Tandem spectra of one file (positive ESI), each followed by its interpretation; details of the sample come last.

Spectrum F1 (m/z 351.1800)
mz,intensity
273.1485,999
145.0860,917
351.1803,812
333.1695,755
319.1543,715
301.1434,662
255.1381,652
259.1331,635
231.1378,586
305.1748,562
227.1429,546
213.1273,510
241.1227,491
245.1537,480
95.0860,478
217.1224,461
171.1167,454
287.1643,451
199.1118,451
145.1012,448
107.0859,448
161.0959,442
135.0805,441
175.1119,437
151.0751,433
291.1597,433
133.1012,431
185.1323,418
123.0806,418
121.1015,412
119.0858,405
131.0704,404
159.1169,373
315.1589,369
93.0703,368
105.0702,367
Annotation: Peaks explained: 273.1485 C17H21O3+, 145.0860 C7H13O3+. Ion formula C19H27O6+; adduct and structure open. Retention 7.6 min.

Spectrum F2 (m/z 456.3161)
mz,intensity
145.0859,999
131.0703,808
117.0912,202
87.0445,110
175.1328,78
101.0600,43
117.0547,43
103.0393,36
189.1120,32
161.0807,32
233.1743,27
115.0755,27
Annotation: Fragment formulas: 145.0859 C7H13O3+, 131.0703 C6H11O3+. C21H46NO9+; most likely C21H42O9 as [M+NH4]+. No structure assigned. Retention 7.6 min.

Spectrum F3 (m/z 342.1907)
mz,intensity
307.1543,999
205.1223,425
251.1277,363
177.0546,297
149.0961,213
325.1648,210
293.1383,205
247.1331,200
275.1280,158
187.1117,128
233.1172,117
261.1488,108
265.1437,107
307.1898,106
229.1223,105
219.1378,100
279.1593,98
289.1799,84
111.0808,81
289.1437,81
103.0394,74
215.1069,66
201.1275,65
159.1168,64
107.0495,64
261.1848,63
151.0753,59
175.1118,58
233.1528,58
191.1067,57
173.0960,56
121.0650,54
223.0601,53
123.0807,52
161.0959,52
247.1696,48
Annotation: C17H28NO6+; most likely C17H24O6 as [M+NH4]+. No structure assigned. Retention 7.7 min.

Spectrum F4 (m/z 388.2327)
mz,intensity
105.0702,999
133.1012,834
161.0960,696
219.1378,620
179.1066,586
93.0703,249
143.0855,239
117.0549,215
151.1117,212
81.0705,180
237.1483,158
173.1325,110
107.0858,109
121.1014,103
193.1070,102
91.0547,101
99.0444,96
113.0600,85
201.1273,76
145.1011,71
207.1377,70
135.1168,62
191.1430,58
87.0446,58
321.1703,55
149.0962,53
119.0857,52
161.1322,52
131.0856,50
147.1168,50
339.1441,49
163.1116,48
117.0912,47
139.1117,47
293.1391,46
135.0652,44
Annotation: Main product ions: 161.0960 C11H13O+, 133.1012 C10H13+, 105.0702 C8H9+. C19H34NO7+; most likely C19H30O7 as [M+NH4]+. No structure assigned. Retention 7.7 min.

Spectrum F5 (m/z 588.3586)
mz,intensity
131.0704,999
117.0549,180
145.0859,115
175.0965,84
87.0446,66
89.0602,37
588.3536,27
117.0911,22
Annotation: Assigned ions: 175.0965 C8H15O4+, 145.0859 C7H13O3+, 131.0704 C6H11O3+, 117.0549 C5H9O3+, 87.0446 C4H7O2+. C26H54NO13+; most likely C26H50O13 as [M+NH4]+. No structure assigned. Retention 7.8 min.
Ranked candidates for C26H50O13 [M+NH4]+: 0.13 CCOC(=O)CCOCCOCCOCCOCCOCCOCCOCCOCCOCCC(=O)OCC; 0.09 COC(=O)CCOCCOCCOCCOCCOCCOCCOCCOCCOCC(=O)OC(C)(C)C; 0.78 something else

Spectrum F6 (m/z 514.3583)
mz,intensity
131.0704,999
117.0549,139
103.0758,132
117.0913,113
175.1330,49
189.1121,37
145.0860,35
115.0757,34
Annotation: Peaks explained: 131.0704 C6H11O3+, 117.0913 C6H13O2+, 117.0549 C5H9O3+, 103.0758 C5H11O2+. C24H52NO10+; most likely C24H48O10 as [M+NH4]+. No structure assigned. Retention 7.8 min.
Ranked candidates for C24H48O10 [M+NH4]+: 0.13 CC(O)COC(C)COC(C)COC(C)COC(C)COC(C)COC(C)COC(C)C(=O)O (in silico); 0.10 CC(O)COC(C)COC(C)COC(C)COC(C)COC(C)COC(C)COCCC(=O)O; 0.04 CC(O)COC(C)COC(C)COC(C)C(=O)OC(C)COC(C)COC(C)COC(C)CO; 0.73 something else

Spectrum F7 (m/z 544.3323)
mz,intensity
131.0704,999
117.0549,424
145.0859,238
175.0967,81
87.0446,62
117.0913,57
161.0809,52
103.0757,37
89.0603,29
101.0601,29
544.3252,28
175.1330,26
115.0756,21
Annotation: Fragments: 175.0967 C8H15O4+, 145.0859 C7H13O3+, 131.0704 C6H11O3+, 117.0549 C5H9O3+. C24H50NO12+; most likely C24H46O12 as [M+NH4]+. No structure assigned. Retention 7.8 min.

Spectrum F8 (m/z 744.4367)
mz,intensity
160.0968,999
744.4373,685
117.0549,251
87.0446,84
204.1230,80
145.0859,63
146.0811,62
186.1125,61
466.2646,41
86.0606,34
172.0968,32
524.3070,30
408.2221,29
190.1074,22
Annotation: Precursor ion composition C34H66NO16+; no structure assigned. Retention 7.9 min.

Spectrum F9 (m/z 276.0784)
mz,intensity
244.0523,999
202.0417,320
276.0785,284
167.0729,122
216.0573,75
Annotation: Fragments: 244.0523 C14H11ClNO+, 202.0417 C12H9ClN+. C15H15ClNO2+; most likely C15H14ClNO2 as [M+H]+. No structure assigned. Retention 7.9 min.
Ranked candidates for C15H14ClNO2 [M+H]+: 0.20 methyl 3-(4-chlorophenyl)-3-pyridin-2-ylpropanoate, COC(=O)CC(c1ccc(Cl)cc1)c1ccccn1 (in silico); 0.80 something else

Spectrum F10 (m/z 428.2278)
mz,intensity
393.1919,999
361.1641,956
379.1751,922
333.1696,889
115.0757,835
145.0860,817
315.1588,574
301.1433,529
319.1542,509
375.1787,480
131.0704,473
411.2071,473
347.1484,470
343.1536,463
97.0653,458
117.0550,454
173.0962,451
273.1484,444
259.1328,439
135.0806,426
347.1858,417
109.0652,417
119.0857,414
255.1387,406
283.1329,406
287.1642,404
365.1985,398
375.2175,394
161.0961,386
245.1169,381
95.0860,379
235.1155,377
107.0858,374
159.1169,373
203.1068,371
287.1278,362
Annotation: C21H34NO8+; most likely C21H30O8 as [M+NH4]+. No structure assigned. Retention 8.0 min.

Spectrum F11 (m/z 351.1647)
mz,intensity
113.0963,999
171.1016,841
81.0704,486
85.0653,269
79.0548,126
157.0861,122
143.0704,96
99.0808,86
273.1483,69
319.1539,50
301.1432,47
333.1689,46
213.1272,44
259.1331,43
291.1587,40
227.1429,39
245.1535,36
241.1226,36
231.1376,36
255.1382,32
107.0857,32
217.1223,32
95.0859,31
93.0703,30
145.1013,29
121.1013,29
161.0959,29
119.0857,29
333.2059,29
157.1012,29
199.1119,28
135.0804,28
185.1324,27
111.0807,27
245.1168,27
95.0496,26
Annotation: Ion formula C15H27O9+; adduct and structure open. This ion alone may not settle the call. Retention 8.0 min.

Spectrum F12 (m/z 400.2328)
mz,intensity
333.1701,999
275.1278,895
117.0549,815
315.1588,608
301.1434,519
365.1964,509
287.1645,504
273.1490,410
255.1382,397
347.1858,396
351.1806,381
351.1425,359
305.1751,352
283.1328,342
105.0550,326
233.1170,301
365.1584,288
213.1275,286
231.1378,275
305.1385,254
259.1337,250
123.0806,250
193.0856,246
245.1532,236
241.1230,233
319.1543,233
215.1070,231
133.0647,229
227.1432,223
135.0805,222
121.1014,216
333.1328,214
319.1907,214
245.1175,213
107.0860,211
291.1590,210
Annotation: C20H34NO7+; most likely C20H30O7 as [M+NH4]+. No structure assigned. Retention 8.0 min.

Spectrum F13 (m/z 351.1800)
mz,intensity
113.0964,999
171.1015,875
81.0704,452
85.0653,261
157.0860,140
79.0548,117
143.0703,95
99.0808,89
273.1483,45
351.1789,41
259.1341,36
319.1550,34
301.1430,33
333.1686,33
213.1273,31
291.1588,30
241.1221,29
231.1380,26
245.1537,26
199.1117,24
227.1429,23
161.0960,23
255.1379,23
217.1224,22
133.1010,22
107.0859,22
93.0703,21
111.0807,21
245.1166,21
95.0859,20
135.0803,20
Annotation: Ion formula C19H27O6+; adduct and structure open. Retention 8.0 min.

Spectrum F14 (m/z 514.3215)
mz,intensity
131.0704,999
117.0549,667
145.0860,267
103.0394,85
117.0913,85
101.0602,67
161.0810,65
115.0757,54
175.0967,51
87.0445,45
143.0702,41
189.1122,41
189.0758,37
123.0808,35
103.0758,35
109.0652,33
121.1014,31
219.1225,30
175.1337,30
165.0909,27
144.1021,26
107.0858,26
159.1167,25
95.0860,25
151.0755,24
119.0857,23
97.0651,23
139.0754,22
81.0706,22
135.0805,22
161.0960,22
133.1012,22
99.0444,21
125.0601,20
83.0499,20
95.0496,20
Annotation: C23H48NO11+; most likely C23H44O11 as [M+NH4]+. No structure assigned. Retention 8.1 min.
Ranked candidates for C23H44O11 [M+NH4]+: 0.17 C=COCCOCCOCCOCCOCCOCCOCCOCCOCCC(=O)OCC; 0.04 C=CCOCCOCCOCCOCCOCCOCCOCCOCCOCCC(=O)OC; 0.79 something else

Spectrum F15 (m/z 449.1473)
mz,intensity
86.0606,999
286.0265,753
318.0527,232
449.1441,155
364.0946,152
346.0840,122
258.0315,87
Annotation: C22H26ClN2O6+; most likely C22H25ClN2O6 as [M+H]+. No structure assigned. Retention 8.1 min.
Ranked candidates for C22H25ClN2O6 [M+H]+: 0.20 CCOC(=O)c1c(COCCNC(C)=O)nc(C)c(C(=O)OC)c1-c1ccccc1Cl (in silico); 0.80 something else

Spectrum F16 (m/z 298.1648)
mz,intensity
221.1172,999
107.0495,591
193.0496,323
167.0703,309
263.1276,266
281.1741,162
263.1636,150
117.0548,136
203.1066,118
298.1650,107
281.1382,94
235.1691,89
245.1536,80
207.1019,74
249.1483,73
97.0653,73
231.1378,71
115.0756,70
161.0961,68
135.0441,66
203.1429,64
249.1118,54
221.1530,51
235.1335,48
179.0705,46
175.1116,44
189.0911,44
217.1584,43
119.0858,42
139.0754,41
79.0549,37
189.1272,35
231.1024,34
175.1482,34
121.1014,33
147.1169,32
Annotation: C15H24NO5+; most likely C15H20O5 as [M+NH4]+. No structure assigned. Retention 8.2 min.

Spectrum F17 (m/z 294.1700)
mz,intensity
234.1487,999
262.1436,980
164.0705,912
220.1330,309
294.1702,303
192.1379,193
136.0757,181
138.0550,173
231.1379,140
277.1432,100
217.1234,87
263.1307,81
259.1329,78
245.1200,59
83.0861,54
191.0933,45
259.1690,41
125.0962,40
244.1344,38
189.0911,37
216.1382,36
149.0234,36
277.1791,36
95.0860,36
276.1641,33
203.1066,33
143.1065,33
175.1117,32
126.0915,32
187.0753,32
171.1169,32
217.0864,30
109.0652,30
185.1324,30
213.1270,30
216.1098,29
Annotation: Ion formula C16H24NO4+; adduct and structure open. Retention 8.2 min.

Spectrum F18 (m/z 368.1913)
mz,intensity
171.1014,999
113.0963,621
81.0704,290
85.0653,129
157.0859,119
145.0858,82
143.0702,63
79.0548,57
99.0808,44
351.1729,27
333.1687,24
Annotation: C15H30NO9+; most likely C15H26O9 as [M+NH4]+. No structure assigned. Retention 8.2 min.
Ranked candidates for C15H26O9 [M+NH4]+: 0.15 2,2-bis(ethoxycarbonyloxymethyl)butyl ethyl carbonate, CCOC(=O)OCC(CC)(COC(=O)OCC)COC(=O)OCC; 0.85 something else

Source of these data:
Source given for the study: environmental samples
Mass spectrometer: Q Exactive
Preparation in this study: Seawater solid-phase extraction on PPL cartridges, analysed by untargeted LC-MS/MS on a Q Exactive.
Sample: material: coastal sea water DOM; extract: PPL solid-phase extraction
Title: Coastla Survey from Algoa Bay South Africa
